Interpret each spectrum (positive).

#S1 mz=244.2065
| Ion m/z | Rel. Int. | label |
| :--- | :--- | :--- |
| 67.0538 | 100.0 | C5H7+ |
| 91.0537 | 99.7 | C7H7+ |
| 79.0537 | 73.6 | C6H7+ |
| 93.0694 | 50.9 | C7H9+ |
| 81.0694 | 50.0 | C6H9+ |
| 117.0695 | 41.6 | C9H9+ |
| 105.0694 | 36.2 | C8H9+ |
| 55.0540 | 28.4 | C4H7+ |
| 131.0851 | 26.4 | C10H11+ |
| 122.0960 | 23.3 | C8H12N+ |
| 119.0848 | 23.3 | C9H11+ |
| 95.0850 | 22.7 | C7H11+ |
| 109.0881 | 18.1 |  |
| 95.0489 | 16.7 |  |
| 143.0847 | 16.5 | C11H11+ |
| 129.0693 | 15.6 | C10H9+ |
| 56.0493 | 15.5 | C3H6N+ |
| 145.1002 | 15.1 | C11H13+ (loss of C6H13N) |
| 107.0850 | 13.8 | C8H11+ |
| 69.0695 | 13.6 | C5H9+ |
| 135.1045 | 13.0 | C9H13N+• |
| 70.0648 | 8.4 | C4H8N+ |
| 96.0801 | 8.3 | C6H10N+ |
| 94.0649 | 8.1 | C6H8N+ |
| 81.0567 | 8.1 |  |
| 134.0962 | 7.9 | C9H12N+ |
| 130.0776 | 7.6 |  |
| 83.0853 | 7.4 | C6H11+ |
-> Ion formula probably C17H26N+. Observed at 461 s.

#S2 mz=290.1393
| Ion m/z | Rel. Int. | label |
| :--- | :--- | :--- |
| 175.0390 | 100.0 | C10H7O3+ |
| 147.0440 | 81.8 | C9H7O2+ |
| 119.0490 | 64.6 | C8H7O+ |
| 207.0654 | 45.9 | C11H11O4+ (loss of C5H9N) |
| 110.0599 | 17.2 | C6H8NO+ |
| 91.0541 | 16.4 | C7H7+ |
| 82.0285 | 5.1 | C4H4NO+ |
| 192.0419 | 4.9 |  |
| 82.0650 | 4.8 | C5H8N+ |
| 84.0806 | 4.2 | C5H10N+ |
-> Likely formula C16H19NO4 ([M+H]+, ion C16H20NO4+). Likely class: Cinnamic acids and derivatives. Observed at 424 s.
Structure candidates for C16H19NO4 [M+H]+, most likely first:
  COc1cc(C=CC(=O)N2C=CCCC2)cc(OC)c1O (in silico) (16%)
  not listed (84%)

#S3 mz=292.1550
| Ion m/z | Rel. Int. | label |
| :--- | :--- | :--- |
| 175.0388 | 100.0 | C10H7O3+ |
| 207.0652 | 77.2 | C11H11O4+ (loss of C5H11N) |
| 147.0438 | 63.9 | C9H7O2+ |
| 119.0488 | 50.9 | C8H7O+ |
| 86.0960 | 24.5 | C5H12N+ |
| 91.0537 | 11.4 | C7H7+ |
| 69.0695 | 10.7 | C5H9+ |
| 112.0752 | 10.2 | C6H10NO+ |
| 290.1443 | 4.0 |  |
-> The ion is C16H22NO4+. Observed at 423 s.

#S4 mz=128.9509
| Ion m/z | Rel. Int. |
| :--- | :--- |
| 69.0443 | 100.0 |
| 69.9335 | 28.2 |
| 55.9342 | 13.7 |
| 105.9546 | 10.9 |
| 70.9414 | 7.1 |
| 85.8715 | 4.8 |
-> No annotation. Observed at 477 s.

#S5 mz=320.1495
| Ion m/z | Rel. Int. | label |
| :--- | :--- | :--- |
| 221.0810 | 100.0 | C12H13O4+ from *C(=O)C=Cc1cc(OC)c(OC)c(OC)c1 |
| 190.0625 | 45.7 | C11H10O3+• |
| 193.0860 | 35.5 | C11H13O3+ from *C=Cc1cc(OC)c(OC)c(OC)c1 |
| 206.0575 | 16.0 | C11H10O4+• |
| 162.0675 | 10.4 | C10H10O2+• |
| 191.0340 | 9.5 |  |
| 178.0626 | 8.8 |  |
| 147.0441 | 4.2 | C9H7O2+ coumaroyl acylium |
| 189.0548 | 3.8 | C11H9O3+ |
| 163.0391 | 3.8 | C9H7O3+ caffeoyl acylium |
| 191.0701 | 3.7 |  |
-> Putatively Dihydropiplartine (C17H21NO5, [M+H]+): COc1cc(C=CC(=O)N2CCCCC2=O)cc(OC)c1OC. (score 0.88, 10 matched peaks). Observed at 459 s.

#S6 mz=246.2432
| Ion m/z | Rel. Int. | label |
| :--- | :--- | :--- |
| 88.0753 | 100.0 |  |
| 70.0648 | 59.9 |  |
| 106.0859 | 49.4 |  |
| 57.0696 | 42.6 | C4H9+ |
| 246.2430 | 30.5 | precursor |
| 102.0910 | 26.0 |  |
| 228.2325 | 12.6 | C14H30NO+ (loss of H2O) |
| 71.0852 | 5.6 | C5H11+ |
| 85.1008 | 3.4 |  |
| 58.0649 | 3.1 |  |
-> The ion is C14H32NO2+. Observed at 452 s.

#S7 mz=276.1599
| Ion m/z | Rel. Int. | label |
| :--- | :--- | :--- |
| 191.0702 | 100.0 | C11H11O3+ (loss of C5H11N) |
| 163.0752 | 16.5 | C10H11O2+ |
| 69.0695 | 10.0 | C5H9+ |
| 208.8835 | 8.6 |  |
| 180.8884 | 7.7 |  |
| 112.0753 | 7.4 | C6H10NO+ |
| 86.0960 | 5.8 | C5H12N+ |
| 160.0515 | 3.7 |  |
| 191.0500 | 3.1 |  |
-> The ion is C16H22NO3+. Likely class: Cinnamic acids and derivatives. Observed at 481 s.

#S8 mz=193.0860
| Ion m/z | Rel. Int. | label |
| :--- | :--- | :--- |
| 135.0440 | 100.0 | C8H7O2+ (loss of C3H6O) |
| 163.0390 | 92.1 | C9H7O3+ (loss of C2H6) |
| 147.0441 | 35.2 | C9H7O2+ (loss of C2H6O) |
| 162.0675 | 25.2 | C10H10O2+• |
| 79.0539 | 24.7 | C6H7+ |
| 149.0596 | 24.0 | C9H9O2+ (loss of C2H4O) |
| 91.0540 | 22.2 | C7H7+ |
| 107.0489 | 20.9 | C7H7O+ (loss of C4H6O2) |
| 178.0627 | 20.2 | C10H10O3+• |
| 102.0460 | 17.8 | C8H6+• |
| 119.0489 | 14.3 | C8H7O+ (loss of C3H6O2) |
| 95.0488 | 12.8 | C6H7O+ (loss of C5H6O2) |
| 118.0412 | 11.5 | C8H6O+• |
| 103.0541 | 10.8 | C8H7+ (loss of C3H6O3) |
| 133.0648 | 9.8 | C9H9O+ (loss of C2H4O2) |
| 122.0724 | 7.5 |  |
| 77.0382 | 7.5 | C6H5+ |
| 105.0694 | 7.3 | C8H9+ (loss of C3H4O3) |
| 148.0517 | 6.2 |  |
| 121.0644 | 6.1 | C8H9O+ (loss of C3H4O2) |
| 133.0282 | 5.9 | C8H5O2+ (loss of C3H8O) |
| 193.0862 | 5.8 | precursor |
| 150.0676 | 5.1 |  |
| 131.0493 | 4.7 | C9H7O+ (loss of C2H6O2) |
| 90.0464 | 4.6 |  |
| 160.0513 | 3.9 |  |
| 120.0572 | 3.7 |  |
| 118.9630 | 3.7 |  |
-> The ion is C11H13O3+. Observed at 445 s.

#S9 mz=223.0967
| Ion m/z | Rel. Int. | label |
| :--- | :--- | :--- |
| 190.0625 | 100.0 | C11H10O3+• |
| 193.0496 | 58.3 | C10H9O4+ (loss of C2H6) |
| 179.0704 | 50.1 | C10H11O3+ (loss of C2H4O) |
| 162.0675 | 49.8 | C10H10O2+• |
| 223.0967 | 27.2 | precursor |
| 161.0597 | 26.9 | C10H9O2+ (loss of C2H6O2) |
| 181.0862 | 26.9 | C10H13O3+ (loss of C2H2O) |
| 134.0726 | 25.3 | C9H10O+• |
| 120.0570 | 24.0 | C8H8O+• |
| 208.0733 | 21.8 | C11H12O4+• |
| 165.0547 | 20.3 | C9H9O3+ (loss of C3H6O) |
| 160.0519 | 18.1 | C10H8O2+• |
| 189.0547 | 15.0 | C11H9O3+ (loss of CH6O) |
| 148.0519 | 13.4 | C9H8O2+• |
| 133.0648 | 11.9 | C9H9O+ (loss of C3H6O3) |
| 149.0597 | 10.3 | C9H9O2+ (loss of C3H6O2) |
| 178.0627 | 9.5 |  |
| 147.0441 | 7.7 | C9H7O2+ (loss of C3H8O2) |
| 91.0543 | 6.6 | C7H7+ |
| 172.0519 | 6.4 |  |
| 123.0440 | 6.3 | C7H7O2+ |
| 207.0653 | 5.8 | C11H11O4+ (loss of CH4) |
| 119.0492 | 5.5 | C8H7O+ |
| 177.0549 | 5.4 | C10H9O3+ (loss of C2H6O) |
| 92.0619 | 4.3 |  |
| 132.0569 | 3.7 |  |
| 105.0698 | 3.6 | C8H9+ |
| 104.0623 | 3.3 |  |
-> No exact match. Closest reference: 6,7,8-trimethoxychromen-2-one, COc1cc2ccc(=O)oc2c(OC)c1OC ([M+H]+ 237.0757), shifted by -13.9793 (+H2 -O). That gives C12H14O4 ([M+H]+). Probably a carbonyl reduced to CH2; the site is not known. The scaffold is a hypothesis. Observed at 481 s.

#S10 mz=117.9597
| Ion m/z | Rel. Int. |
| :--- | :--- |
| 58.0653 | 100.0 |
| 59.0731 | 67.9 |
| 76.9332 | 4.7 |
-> Unassigned. Observed at 479 s.

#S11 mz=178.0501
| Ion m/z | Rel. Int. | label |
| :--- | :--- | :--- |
| 91.0538 | 100.0 | C7H7+ (loss of C2HNO3) |
| 53.0384 | 93.8 | C4H5+ |
| 81.0331 | 52.3 | C5H5O+ (loss of C4H3NO2) |
| 110.0233 | 37.0 | C5H4NO2+ (loss of C4H4O) |
| 58.0649 | 30.2 |  |
| 119.0488 | 25.2 | C8H7O+ (loss of CHNO2) |
| 55.9341 | 23.1 |  |
| 82.0285 | 12.1 | C4H4NO+ (loss of C5H4O2) |
| 56.9346 | 8.2 |  |
| 104.0489 | 7.5 | C7H6N+ (loss of C2H2O3) |
| 95.0491 | 7.0 | C6H7O+ (loss of C3HNO2) |
| 94.0646 | 6.3 | C6H8N+ (loss of C3O3) |
| 88.0208 | 6.0 |  |
| 62.9961 | 5.3 |  |
| 90.9474 | 4.7 |  |
| 117.1192 | 4.3 |  |
| 72.9368 | 4.0 |  |
| 110.9380 | 4.0 |  |
-> Ion formula probably C9H8NO3+. Observed at 477 s.

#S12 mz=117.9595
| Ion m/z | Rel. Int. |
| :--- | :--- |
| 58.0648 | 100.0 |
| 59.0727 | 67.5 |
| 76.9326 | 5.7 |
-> No confident match or formula. Observed at 448 s.

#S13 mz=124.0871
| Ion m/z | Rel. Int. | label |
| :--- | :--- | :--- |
| 124.0867 | 100.0 | precursor |
| 83.0602 | 13.4 | C4H7N2+ (loss of C2H3N) |
| 96.0442 | 12.0 |  |
| 59.9983 | 8.1 |  |
| 79.0542 | 7.0 |  |
| 80.0487 | 5.5 | C5H6N+ (loss of CH4N2) |
-> The ion is C6H10N3+. Observed at 457 s.

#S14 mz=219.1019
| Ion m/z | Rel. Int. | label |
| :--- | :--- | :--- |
| 174.0677 | 100.0 | C11H10O2+• |
| 129.0696 | 85.0 | C10H9+ (loss of C3H6O3) |
| 131.0853 | 68.1 | C10H11+ (loss of C3H4O3) |
| 141.0698 | 67.1 | C11H9+ (loss of C2H6O3) |
| 158.0725 | 37.9 | C11H10O+• |
| 189.0911 | 29.3 | C12H13O2+ (loss of CH2O) |
| 91.0539 | 26.1 | C7H7+ |
| 186.0674 | 20.7 | C12H10O2+• |
| 157.0646 | 19.1 | C11H9O+ (loss of C2H6O2) |
| 159.0804 | 16.1 | C11H11O+ (loss of C2H4O2) |
| 115.0540 | 16.0 | C9H7+ |
| 128.0618 | 13.6 | C10H8+• |
| 201.0910 | 12.8 | C13H13O2+ (loss of H2O) |
| 131.0490 | 12.4 | C9H7O+ (loss of C4H8O2) |
| 169.0647 | 11.9 | C12H9O+ (loss of CH6O2) |
| 146.0725 | 10.5 | C10H10O+• |
| 144.0566 | 9.6 |  |
| 145.0649 | 8.8 | C10H9O+ (loss of C3H6O2) |
| 175.0757 | 8.7 | C11H11O2+ (loss of C2H4O) |
| 160.0517 | 8.1 |  |
| 170.0728 | 7.4 |  |
| 131.9740 | 6.9 |  |
| 119.0853 | 6.8 | C9H11+ |
| 55.9341 | 5.9 |  |
| 137.0597 | 5.8 | C8H9O2+ (loss of C5H6O) |
| 130.0779 | 5.7 |  |
| 103.0537 | 5.6 | C8H7+ |
| 116.0619 | 5.5 |  |
-> The ion is C13H15O3+. Observed at 442 s.

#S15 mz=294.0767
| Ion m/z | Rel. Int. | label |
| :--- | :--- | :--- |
| 279.0527 | 100.0 | C16H9NO4+• |
| 251.0572 | 43.6 | C15H9NO3+• |
| 276.0657 | 22.8 | C17H10NO3+ (loss of H2O) |
| 294.0780 | 19.1 | precursor |
| 261.0424 | 14.8 |  |
| 266.0817 | 13.7 |  |
| 195.0682 | 10.7 | C13H9NO+• |
| 233.0475 | 10.2 |  |
| 192.0806 | 9.5 | C14H10N+ |
| 221.9137 | 6.0 |  |
| 187.0345 | 4.7 |  |
-> Likely formula C17H11NO4 ([M+H]+, ion C17H12NO4+). Observed at 426 s.

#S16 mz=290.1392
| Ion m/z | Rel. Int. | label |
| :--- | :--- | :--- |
| 175.0390 | 100.0 | C10H7O3+ |
| 147.0441 | 73.8 | C9H7O2+ |
| 119.0491 | 59.0 | C8H7O+ |
| 207.0653 | 53.6 | C11H11O4+ (loss of C5H9N) |
| 110.0600 | 16.7 | C6H8NO+ |
| 91.0542 | 14.4 | C7H7+ |
| 82.0650 | 6.7 | C5H8N+ |
| 82.0286 | 6.4 | C4H4NO+ |
| 192.0417 | 5.9 |  |
| 84.0807 | 4.1 | C5H10N+ |
| 67.0542 | 3.9 |  |
-> Likely formula C16H19NO4 ([M+H]+, ion C16H20NO4+). Likely class: Cinnamic acids and derivatives. Observed at 458 s.
Structure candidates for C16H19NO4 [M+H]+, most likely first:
  COc1cc(C=CC(=O)N2C=CCCC2)cc(OC)c1O (in silico) (16%)
  not listed (84%)

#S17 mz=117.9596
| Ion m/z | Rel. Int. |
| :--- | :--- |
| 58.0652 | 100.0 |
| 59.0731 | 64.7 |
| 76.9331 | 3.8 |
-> No confident match or formula. Observed at 437 s.

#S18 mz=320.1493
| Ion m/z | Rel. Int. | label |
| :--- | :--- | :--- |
| 98.0599 | 100.0 | C5H8NO+ |
| 181.0860 | 73.8 | C10H13O3+ |
| 223.0967 | 28.9 | C12H15O4+ (loss of C5H7NO) |
| 190.0626 | 11.6 | C11H10O3+• |
| 208.0732 | 8.8 |  |
| 193.0497 | 4.5 | C10H9O4+ |
| 179.0706 | 4.3 | C10H11O3+ |
| 162.0676 | 3.2 |  |
-> Likely formula C17H21NO5 ([M+H]+, ion C17H22NO5+). Observed at 481 s.
Structure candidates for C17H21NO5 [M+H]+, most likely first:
  Dihydropiplartine, COc1cc(CCC(=O)N2CCC=CC2=O)cc(OC)c1OC (22%)
  COc1cc(CCC(=O)N2C=CC(=O)CC2)cc(OC)c1OC (8%)
  not listed (70%)

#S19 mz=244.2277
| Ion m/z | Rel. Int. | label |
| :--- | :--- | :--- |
| 100.0753 | 100.0 | C5H10NO+ |
| 86.0597 | 71.1 | C4H8NO+ |
| 226.2162 | 38.7 | C14H28NO+ (loss of H2O) |
| 57.0697 | 26.1 | C4H9+ |
| 58.0649 | 17.0 | C3H8N+ |
| 70.0650 | 11.2 | C4H8N+ |
| 55.0541 | 7.1 | C4H7+ |
| 83.0854 | 6.8 | C6H11+ |
| 71.0902 | 4.9 |  |
| 56.0493 | 4.8 | C3H6N+ |
| 72.0806 | 4.6 | C4H10N+ |
| 203.1713 | 4.4 |  |
| 69.9185 | 4.2 |  |
| 130.9658 | 4.2 |  |
-> Likely formula C14H29NO2 ([M+H]+, ion C14H30NO2+). Observed at 467 s.

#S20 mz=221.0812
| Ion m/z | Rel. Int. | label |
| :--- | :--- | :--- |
| 163.0388 | 100.0 | C9H7O3+ (loss of C3H6O) |
| 147.0440 | 98.6 | C9H7O2+ (loss of C3H6O2) |
| 190.0623 | 52.0 | C11H10O3+• |
| 162.0674 | 50.9 | C10H10O2+• |
| 135.0439 | 44.2 | C8H7O2+ (loss of C4H6O2) |
| 175.0390 | 42.7 | C10H7O3+ (loss of C2H6O) |
| 178.0625 | 39.2 | C10H10O3+• |
| 119.0491 | 32.5 | C8H7O+ |
| 130.0412 | 29.5 | C9H6O+• |
| 193.0858 | 25.4 | C11H13O3+ (loss of CO) |
| 132.0569 | 25.4 | C9H8O+• |
| 102.0463 | 22.8 | C8H6+• |
| 160.0518 | 21.4 | C10H8O2+• |
| 191.0338 | 21.4 | C10H7O4+ (loss of C2H6) |
| 149.0596 | 20.0 | C9H9O2+ (loss of C3H4O2) |
| 107.0490 | 18.7 | C7H7O+ |
| 161.0596 | 17.2 | C10H9O2+ (loss of C2H4O2) |
| 131.0491 | 17.0 | C9H7O+ (loss of C3H6O3) |
| 91.0541 | 17.0 | C7H7+ |
| 177.0546 | 13.7 | C10H9O3+ (loss of C2H4O) |
| 148.0517 | 13.0 | C9H8O2+• |
| 176.0468 | 12.7 | C10H8O3+• |
| 206.0572 | 12.7 | C11H10O4+• |
| 118.0413 | 12.6 | C8H6O+• |
| 79.0541 | 11.5 | C6H7+ |
| 103.0541 | 10.2 | C8H7+ |
| 104.0620 | 9.9 |  |
| 163.0751 | 9.2 | C10H11O2+ (loss of C2H2O2) |
-> The ion is C12H13O4+. Possibly formed in the source. Observed at 445 s.

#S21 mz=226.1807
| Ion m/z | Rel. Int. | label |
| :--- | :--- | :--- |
| 55.0540 | 100.0 | C4H7+ |
| 81.0695 | 57.9 | C6H9+ |
| 83.0852 | 52.7 | C6H11+ |
| 95.0852 | 47.2 | C7H11+ |
| 69.0695 | 43.2 | C5H9+ |
| 57.0696 | 41.0 | C4H9+ |
| 79.0538 | 37.7 | C6H7+ |
| 93.0696 | 32.2 | C7H9+ |
| 107.0851 | 29.1 | C8H11+ |
| 67.0539 | 28.8 | C5H7+ |
| 97.1008 | 23.4 | C7H13+ |
| 117.9793 | 20.6 |  |
| 121.1007 | 20.5 | C9H13+ |
| 116.9715 | 17.8 |  |
| 97.0643 | 15.2 | C6H9O+ |
| 100.0755 | 12.3 | C5H10NO+ |
| 134.0958 | 12.0 |  |
| 86.0597 | 11.5 | C4H8NO+ |
| 53.9388 | 10.7 |  |
| 111.0804 | 10.5 | C7H11O+ |
| 55.0177 | 10.1 | C3H3O+ |
| 91.0539 | 9.1 | C7H7+ |
| 109.1009 | 7.8 | C8H13+ |
| 124.1116 | 7.6 | C8H14N+ |
| 96.0804 | 7.6 | C6H10N+ |
| 110.0962 | 7.3 | C7H12N+ |
| 192.9116 | 6.6 |  |
| 180.1750 | 6.2 | C12H22N+ (loss of CH2O2) |
-> The ion is C13H24NO2+. Observed at 451 s.

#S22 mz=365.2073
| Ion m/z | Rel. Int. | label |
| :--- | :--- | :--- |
| 221.0809 | 100.0 | C12H13O4+ |
| 190.0621 | 16.7 | C11H10O3+• |
| 193.0857 | 13.4 | C11H13O3+ |
| 206.0577 | 5.3 |  |
-> Likely formula C19H28N2O5 ([M+H]+, ion C19H29N2O5+). Observed at 460 s.
Structure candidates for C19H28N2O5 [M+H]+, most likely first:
  COc1cc(C=CC(=O)NCCCN2CCOCC2)cc(OC)c1OC (in silico) (20%)
  not listed (80%)

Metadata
Sample origin: Piper fimbriulatum
Method: Orbitrap ID-X, LC-MS/MS
Study: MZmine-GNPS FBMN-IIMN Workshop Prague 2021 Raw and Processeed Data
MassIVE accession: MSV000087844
